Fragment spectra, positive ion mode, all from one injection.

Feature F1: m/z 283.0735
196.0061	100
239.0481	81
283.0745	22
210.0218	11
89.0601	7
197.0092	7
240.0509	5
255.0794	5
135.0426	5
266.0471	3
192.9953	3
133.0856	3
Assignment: Tentative composition C12H15N2O4S+. Elutes at 6.6 min.

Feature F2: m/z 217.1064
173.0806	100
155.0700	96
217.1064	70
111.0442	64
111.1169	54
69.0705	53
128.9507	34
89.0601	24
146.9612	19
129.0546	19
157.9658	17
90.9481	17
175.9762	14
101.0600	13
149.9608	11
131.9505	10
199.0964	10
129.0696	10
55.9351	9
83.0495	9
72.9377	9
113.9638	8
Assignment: Fragments: 173.0806 C8H13O4+, 155.0700 C8H11O3+, 111.1169 C8H15+, 111.0442 C6H7O2+. Ion C10H17O5+, likely [M+H]+ of C10H16O5; structure open. Elutes at 6.6 min.
Chance of each structure: 30% Lactone G (AA-DEG), O=C1CCCCC(=O)OCCOCCO1 as [M+H]+ | 10% bis(2-hydroxyethyl) hexanedioate, O=C(CCCCC(=O)OCCO)OCCO as [M+H-H2O]+ | 3% 6-[2-(2-hydroxyethoxy)ethoxy]-6-oxohexanoic acid, O=C(O)CCCCC(=O)OCCOCCO as [M+H-H2O]+ | 57% other

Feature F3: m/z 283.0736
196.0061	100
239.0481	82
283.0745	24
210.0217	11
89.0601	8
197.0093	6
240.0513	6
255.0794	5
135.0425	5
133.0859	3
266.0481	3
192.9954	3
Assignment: Tentative composition C12H15N2O4S+. Elutes at 6.6 min.

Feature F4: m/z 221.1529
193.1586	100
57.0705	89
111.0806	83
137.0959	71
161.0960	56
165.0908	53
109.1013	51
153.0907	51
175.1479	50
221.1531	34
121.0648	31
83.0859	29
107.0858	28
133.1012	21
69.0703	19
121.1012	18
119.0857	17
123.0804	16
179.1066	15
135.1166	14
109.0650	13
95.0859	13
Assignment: Peaks explained: 193.1586 C13H21O+, 57.0705 C4H9+. The ion is C14H21O2+. Elutes at 6.7 min.

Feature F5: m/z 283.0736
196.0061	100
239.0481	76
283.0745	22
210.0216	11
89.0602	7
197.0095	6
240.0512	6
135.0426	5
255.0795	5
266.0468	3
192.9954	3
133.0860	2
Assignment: Fragment formulas: 239.0481 C10H11N2O3S+, 196.0061 C8H6NO3S+. Tentative composition C12H15N2O4S+. Elutes at 6.7 min.

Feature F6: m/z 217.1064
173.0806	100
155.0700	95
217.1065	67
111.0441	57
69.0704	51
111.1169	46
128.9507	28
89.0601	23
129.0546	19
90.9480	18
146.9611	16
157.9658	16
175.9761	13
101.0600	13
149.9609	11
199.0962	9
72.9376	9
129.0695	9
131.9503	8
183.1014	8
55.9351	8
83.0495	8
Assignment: Ion C10H17O5+, likely [M+H]+ of C10H16O5; structure open. Elutes at 6.7 min.
Chance of each structure: 30% Lactone G (AA-DEG), O=C1CCCCC(=O)OCCOCCO1 as [M+H]+ | 10% bis(2-hydroxyethyl) hexanedioate, O=C(CCCCC(=O)OCCO)OCCO as [M+H-H2O]+ | 3% 6-[2-(2-hydroxyethoxy)ethoxy]-6-oxohexanoic acid, O=C(O)CCCCC(=O)OCCOCCO as [M+H-H2O]+ | 57% other

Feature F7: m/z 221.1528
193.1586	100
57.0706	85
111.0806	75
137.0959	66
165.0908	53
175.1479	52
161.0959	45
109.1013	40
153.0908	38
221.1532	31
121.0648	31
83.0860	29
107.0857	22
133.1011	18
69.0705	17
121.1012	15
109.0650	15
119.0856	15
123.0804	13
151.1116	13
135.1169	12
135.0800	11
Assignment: Main product ions: 193.1586 C13H21O+, 137.0959 C9H13O+, 111.0806 C7H11O+, 57.0706 C4H9+. The ion is C14H21O2+. Elutes at 6.7 min.

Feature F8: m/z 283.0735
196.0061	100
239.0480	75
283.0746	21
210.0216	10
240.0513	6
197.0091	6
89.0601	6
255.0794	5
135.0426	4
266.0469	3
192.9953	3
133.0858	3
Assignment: Tentative composition C12H15N2O4S+. Elutes at 6.7 min.

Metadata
Source given for the study: environmental samples
Study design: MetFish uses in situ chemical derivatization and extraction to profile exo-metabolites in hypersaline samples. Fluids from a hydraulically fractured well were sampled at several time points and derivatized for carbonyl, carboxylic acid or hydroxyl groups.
Method: carboxylic derivatization
Project: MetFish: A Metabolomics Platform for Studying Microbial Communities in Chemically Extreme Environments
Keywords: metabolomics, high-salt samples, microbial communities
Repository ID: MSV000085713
